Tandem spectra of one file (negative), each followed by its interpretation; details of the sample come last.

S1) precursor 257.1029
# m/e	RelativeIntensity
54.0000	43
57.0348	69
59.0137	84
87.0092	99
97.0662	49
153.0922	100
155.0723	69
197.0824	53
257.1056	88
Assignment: Composition C12H17O6-; not identified further. Elutes at 417 s. Energy setting: 30.
Peak formulas, by exact mass: 57.0348: C3H5O- | 59.0137: C2H3O2- | 87.0092: C3H3O3- | 97.0662: C6H9O- | 153.0922: C9H13O2- | 155.0723: C8H11O3- | 197.0824: C10H13O4- (loss of C2H4O2) | 257.1056: C12H17O6- (precursor)

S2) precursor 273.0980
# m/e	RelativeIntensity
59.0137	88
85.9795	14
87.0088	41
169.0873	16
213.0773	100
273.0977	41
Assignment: Composition C12H17O7-; not identified further. Elutes at 417 s. Energy setting: 30.
Peak formulas, by exact mass: 59.0137: C2H3O2- | 87.0088: C3H3O3- | 169.0873: C9H13O3- | 213.0773: C10H13O5- (loss of C2H4O2) | 273.0977: C12H17O7- (precursor)

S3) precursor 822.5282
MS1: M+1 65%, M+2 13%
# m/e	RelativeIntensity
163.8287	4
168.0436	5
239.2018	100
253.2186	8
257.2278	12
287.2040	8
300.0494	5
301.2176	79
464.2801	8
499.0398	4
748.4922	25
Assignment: Level 3: PC 15:1_20:5 | C43H74NO8P | [M+CH3COO]-. Elutes at 417 s. Energy setting: 30.
Peak formulas, by exact mass: 168.0436: C4H11NO4P- | 239.2018: C15H27O2- | 257.2278: C19H29- | 300.0494: C8H15NO9P- | 301.2176: C20H29O2- | 748.4922: C42H71NO8P- (loss of C3H6O2)

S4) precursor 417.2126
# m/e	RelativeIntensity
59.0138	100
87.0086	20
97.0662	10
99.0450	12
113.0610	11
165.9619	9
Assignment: Composition C20H33O9-; not identified further. Elutes at 417 s. Energy setting: 30.
Peak formulas, by exact mass: 59.0138: C2H3O2- | 87.0086: C3H3O3- | 97.0662: C6H9O- | 99.0450: C5H7O2- | 113.0610: C6H9O2-

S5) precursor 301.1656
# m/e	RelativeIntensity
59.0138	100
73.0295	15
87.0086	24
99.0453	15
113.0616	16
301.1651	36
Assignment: Composition C15H25O6-; not identified further. Elutes at 417 s. Energy setting: 30.
Peak formulas, by exact mass: 59.0138: C2H3O2- | 73.0295: C3H5O2- | 87.0086: C3H3O3- | 99.0453: C5H7O2- | 113.0616: C6H9O2- | 301.1651: C15H25O6- (precursor)

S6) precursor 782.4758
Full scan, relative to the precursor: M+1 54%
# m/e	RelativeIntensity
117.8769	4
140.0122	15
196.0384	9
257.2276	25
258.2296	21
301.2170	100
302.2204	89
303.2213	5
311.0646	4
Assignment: Level 3: PE 20:5_20:5 | C45H70NO8P | [M-H]-. Elutes at 417 s. Energy setting: 30.
Peak formulas, by exact mass: 140.0122: C2H7NO4P- | 196.0384: C5H11NO5P- | 257.2276: C19H29- | 301.2170: C20H29O2-

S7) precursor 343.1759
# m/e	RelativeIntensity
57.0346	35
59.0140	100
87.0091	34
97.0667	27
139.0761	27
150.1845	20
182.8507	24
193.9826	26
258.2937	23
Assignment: Composition C17H27O7-; not identified further. Elutes at 417 s. Energy setting: 30.
Peak formulas, by exact mass: 57.0346: C3H5O- | 59.0140: C2H3O2- | 87.0091: C3H3O3- | 97.0667: C6H9O- | 139.0761: C8H11O2-

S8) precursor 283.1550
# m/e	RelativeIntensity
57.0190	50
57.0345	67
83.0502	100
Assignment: Composition C15H23O5-; not identified further. Elutes at 417 s. Energy setting: 30.
Peak formulas, by exact mass: 57.0345: C3H5O- | 83.0502: C5H7O-

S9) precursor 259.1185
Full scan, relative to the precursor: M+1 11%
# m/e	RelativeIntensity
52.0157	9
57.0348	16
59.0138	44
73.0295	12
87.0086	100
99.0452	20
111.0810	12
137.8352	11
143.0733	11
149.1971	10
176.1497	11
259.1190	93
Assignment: Composition C12H19O6-; not identified further. Elutes at 418 s. Energy setting: 30.
Peak formulas, by exact mass: 57.0348: C3H5O- | 59.0138: C2H3O2- | 73.0295: C3H5O2- | 87.0086: C3H3O3- | 99.0452: C5H7O2- | 111.0810: C7H11O- | 259.1190: C12H19O6- (precursor)

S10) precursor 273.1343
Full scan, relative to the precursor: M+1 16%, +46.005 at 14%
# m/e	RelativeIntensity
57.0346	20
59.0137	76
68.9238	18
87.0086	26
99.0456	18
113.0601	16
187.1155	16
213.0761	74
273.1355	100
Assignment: Composition C13H21O6-; not identified further. Elutes at 418 s. Energy setting: 30.
Peak formulas, by exact mass: 57.0346: C3H5O- | 59.0137: C2H3O2- | 87.0086: C3H3O3- | 99.0456: C5H7O2- | 113.0601: C6H9O2- | 213.0761: C10H13O5- (loss of C3H8O) | 273.1355: C13H21O6- (precursor)

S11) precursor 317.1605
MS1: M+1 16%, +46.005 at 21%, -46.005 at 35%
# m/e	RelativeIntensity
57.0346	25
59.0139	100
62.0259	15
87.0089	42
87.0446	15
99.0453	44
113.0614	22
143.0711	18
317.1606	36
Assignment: Composition C15H25O7-; not identified further. Elutes at 418 s. Energy setting: 30.
Peak formulas, by exact mass: 57.0346: C3H5O- | 59.0139: C2H3O2- | 87.0089: C3H3O3- | 87.0446: C4H7O2- | 99.0453: C5H7O2- | 113.0614: C6H9O2- | 143.0711: C7H11O3- | 317.1606: C15H25O7- (precursor)

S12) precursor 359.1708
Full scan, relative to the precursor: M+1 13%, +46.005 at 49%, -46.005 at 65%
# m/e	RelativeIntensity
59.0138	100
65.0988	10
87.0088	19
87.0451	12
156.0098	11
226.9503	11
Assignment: Composition C17H27O8-; not identified further. Elutes at 418 s. Energy setting: 30.
Peak formulas, by exact mass: 59.0138: C2H3O2- | 87.0088: C3H3O3- | 87.0451: C4H7O2-

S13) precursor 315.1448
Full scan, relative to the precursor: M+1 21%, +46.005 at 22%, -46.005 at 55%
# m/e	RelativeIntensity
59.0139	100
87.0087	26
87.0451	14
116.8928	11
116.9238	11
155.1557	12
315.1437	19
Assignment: Composition C15H23O7-; not identified further. Elutes at 418 s. Energy setting: 30.
Peak formulas, by exact mass: 59.0139: C2H3O2- | 87.0087: C3H3O3- | 87.0451: C4H7O2- | 315.1437: C15H23O7- (precursor)

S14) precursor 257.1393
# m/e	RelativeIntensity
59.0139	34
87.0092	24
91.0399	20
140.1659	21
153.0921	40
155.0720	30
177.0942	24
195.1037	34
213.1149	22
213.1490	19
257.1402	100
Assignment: Composition C13H21O5-; not identified further. Elutes at 418 s. Energy setting: 30.
Peak formulas, by exact mass: 59.0139: C2H3O2- | 87.0092: C3H3O3- | 91.0399: C3H7O3- | 153.0921: C9H13O2- | 155.0720: C8H11O3- | 195.1037: C11H15O3- (loss of C2H6O2) | 213.1490: C12H21O3- (loss of CO2) | 257.1402: C13H21O5- (precursor)

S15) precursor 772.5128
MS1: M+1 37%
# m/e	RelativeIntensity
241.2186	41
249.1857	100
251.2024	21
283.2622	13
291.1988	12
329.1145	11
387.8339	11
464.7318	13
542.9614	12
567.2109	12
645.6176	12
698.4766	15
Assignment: Lipid: PC 15:0_16:3 (C39H72NO8P, [M+CH3COO]-). Elutes at 418 s. Energy setting: 30.
Peak formulas, by exact mass: 249.1857: C16H25O2- | 251.2024: C16H27O2- | 291.1988: C21H25N-• | 698.4766: C38H69NO8P- (loss of C3H6O2)

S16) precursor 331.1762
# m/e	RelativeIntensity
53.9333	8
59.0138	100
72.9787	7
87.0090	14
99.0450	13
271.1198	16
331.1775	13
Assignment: Composition C16H27O7-; not identified further. Elutes at 418 s. Energy setting: 30.
Peak formulas, by exact mass: 59.0138: C2H3O2- | 87.0090: C3H3O3- | 99.0450: C5H7O2- | 331.1775: C16H27O7- (precursor)

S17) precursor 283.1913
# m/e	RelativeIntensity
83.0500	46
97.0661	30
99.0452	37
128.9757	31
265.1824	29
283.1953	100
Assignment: Composition C16H27O4-; not identified further. Elutes at 419 s. Energy setting: 30.
Peak formulas, by exact mass: 83.0500: C5H7O- | 97.0661: C6H9O- | 99.0452: C5H7O2-

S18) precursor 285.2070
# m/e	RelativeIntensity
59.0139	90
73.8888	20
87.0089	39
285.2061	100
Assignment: Composition C16H29O4-; not identified further. Elutes at 419 s. Energy setting: 30.
Peak formulas, by exact mass: 59.0139: C2H3O2- | 87.0089: C3H3O3- | 285.2061: C16H29O4- (precursor)

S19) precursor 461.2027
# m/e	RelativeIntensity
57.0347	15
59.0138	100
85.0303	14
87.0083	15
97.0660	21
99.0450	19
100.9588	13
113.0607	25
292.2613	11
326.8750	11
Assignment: Composition C21H33O11-; not identified further. Elutes at 419 s. Energy setting: 30.
Peak formulas, by exact mass: 57.0347: C3H5O- | 59.0138: C2H3O2- | 85.0303: C4H5O2- | 87.0083: C3H3O3- | 97.0660: C6H9O- | 99.0450: C5H7O2- | 113.0607: C6H9O2-

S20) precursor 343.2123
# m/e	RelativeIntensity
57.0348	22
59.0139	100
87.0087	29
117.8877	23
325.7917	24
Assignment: Composition C18H31O6-; not identified further. Elutes at 419 s. Energy setting: 30.
Peak formulas, by exact mass: 57.0348: C3H5O- | 59.0139: C2H3O2- | 87.0087: C3H3O3-

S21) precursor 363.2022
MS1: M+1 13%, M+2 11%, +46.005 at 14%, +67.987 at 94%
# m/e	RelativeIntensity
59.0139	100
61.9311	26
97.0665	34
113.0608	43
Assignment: Composition C17H31O8-; not identified further. Elutes at 419 s. Energy setting: 30.
Peak formulas, by exact mass: 59.0139: C2H3O2- | 97.0665: C6H9O- | 113.0608: C6H9O2-

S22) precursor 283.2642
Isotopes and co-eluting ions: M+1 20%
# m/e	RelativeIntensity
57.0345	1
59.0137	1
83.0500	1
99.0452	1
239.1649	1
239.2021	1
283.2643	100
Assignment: Composition C18H35O2-; not identified further. Possibly formed in the source. Elutes at 420 s. Energy setting: 30.
Peak formulas, by exact mass: 57.0345: C3H5O- | 59.0137: C2H3O2- | 83.0500: C5H7O- | 99.0452: C5H7O2- | 239.2021: C15H27O2- (loss of C3H8) | 283.2643: C18H35O2- (precursor)

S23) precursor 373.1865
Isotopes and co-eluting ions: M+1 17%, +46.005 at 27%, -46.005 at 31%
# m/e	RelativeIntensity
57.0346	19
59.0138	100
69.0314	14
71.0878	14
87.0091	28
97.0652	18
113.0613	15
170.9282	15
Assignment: Composition C18H29O8-; not identified further. Elutes at 420 s. Energy setting: 30.
Peak formulas, by exact mass: 57.0346: C3H5O- | 59.0138: C2H3O2- | 87.0091: C3H3O3- | 97.0652: C6H9O- | 113.0613: C6H9O2-

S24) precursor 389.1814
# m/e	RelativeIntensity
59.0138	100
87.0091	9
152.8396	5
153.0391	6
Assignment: Composition C18H29O9-; not identified further. Elutes at 420 s. Energy setting: 30.
Peak formulas, by exact mass: 59.0138: C2H3O2- | 87.0091: C3H3O3-

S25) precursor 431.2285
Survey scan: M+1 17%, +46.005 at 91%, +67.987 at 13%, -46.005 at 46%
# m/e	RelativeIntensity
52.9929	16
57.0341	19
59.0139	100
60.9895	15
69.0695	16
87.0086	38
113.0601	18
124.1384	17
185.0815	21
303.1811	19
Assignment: Composition C21H35O9-; not identified further. Elutes at 420 s. Energy setting: 30.
Peak formulas, by exact mass: 57.0341: C3H5O- | 59.0139: C2H3O2- | 87.0086: C3H3O3- | 113.0601: C6H9O2- | 185.0815: C9H13O4- | 303.1811: C15H27O6-

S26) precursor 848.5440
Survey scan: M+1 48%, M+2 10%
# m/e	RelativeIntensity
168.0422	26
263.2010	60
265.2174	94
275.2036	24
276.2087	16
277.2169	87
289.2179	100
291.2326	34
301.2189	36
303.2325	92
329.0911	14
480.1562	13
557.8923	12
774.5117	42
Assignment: phosphatidylcholine; PC 37:7; C45H76NO8P; [M+CH3COO]-. Sum composition; the individual chains are not resolved. Elutes at 420 s. Energy setting: 30.
Peak formulas, by exact mass: 168.0422: C4H11NO4P- | 263.2010: C17H27O2- | 265.2174: C17H29O2- | 276.2087: C18H28O2-• | 277.2169: C18H29O2- | 289.2179: C19H29O2- | 291.2326: C19H31O2- | 303.2325: C20H31O2- | 329.0911: C17H15NO6-• | 480.1562: C23H29O9P-•

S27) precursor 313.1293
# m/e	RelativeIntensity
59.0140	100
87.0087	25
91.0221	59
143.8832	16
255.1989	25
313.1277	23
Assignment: Composition C15H21O7-; not identified further. This ion alone may not settle the call. Elutes at 420 s. Energy setting: 30.
Peak formulas, by exact mass: 59.0140: C2H3O2- | 87.0087: C3H3O3- | 313.1277: C15H21O7- (precursor)

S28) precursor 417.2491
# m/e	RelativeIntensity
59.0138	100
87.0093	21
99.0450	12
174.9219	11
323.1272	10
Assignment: Composition C21H37O8-; not identified further. Elutes at 420 s. Energy setting: 30.
Peak formulas, by exact mass: 59.0138: C2H3O2- | 87.0093: C3H3O3- | 99.0450: C5H7O2-

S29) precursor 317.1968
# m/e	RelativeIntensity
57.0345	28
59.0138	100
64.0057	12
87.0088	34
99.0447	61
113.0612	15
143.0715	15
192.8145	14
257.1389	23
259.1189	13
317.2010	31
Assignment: Composition C16H29O6-; not identified further. Elutes at 421 s. Energy setting: 30.
Peak formulas, by exact mass: 57.0345: C3H5O- | 59.0138: C2H3O2- | 87.0088: C3H3O3- | 99.0447: C5H7O2- | 113.0612: C6H9O2- | 143.0715: C7H11O3- | 257.1389: C13H21O5- (loss of C3H8O) | 259.1189: C12H19O6- (loss of C4H10)

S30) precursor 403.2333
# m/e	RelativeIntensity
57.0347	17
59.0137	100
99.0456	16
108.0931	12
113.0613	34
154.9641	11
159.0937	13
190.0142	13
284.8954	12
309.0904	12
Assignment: Composition C20H35O8-; not identified further. Elutes at 421 s. Energy setting: 30.
Peak formulas, by exact mass: 57.0347: C3H5O- | 59.0137: C2H3O2- | 99.0456: C5H7O2- | 113.0613: C6H9O2-

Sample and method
Sample origin: Caenorhabditis elegans
Instrument: Thermo Orbitrap ID-X Tribrid
Preparation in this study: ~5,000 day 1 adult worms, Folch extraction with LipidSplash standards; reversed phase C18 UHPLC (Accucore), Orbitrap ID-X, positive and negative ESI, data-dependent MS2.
Medium: NGM plates with OP50, 51 mM NaCl
Material: whole worms (day 1 adults)
Method: negative mode lipidomics, C18
Time: day 1 adult
Genotype: wild type
Project: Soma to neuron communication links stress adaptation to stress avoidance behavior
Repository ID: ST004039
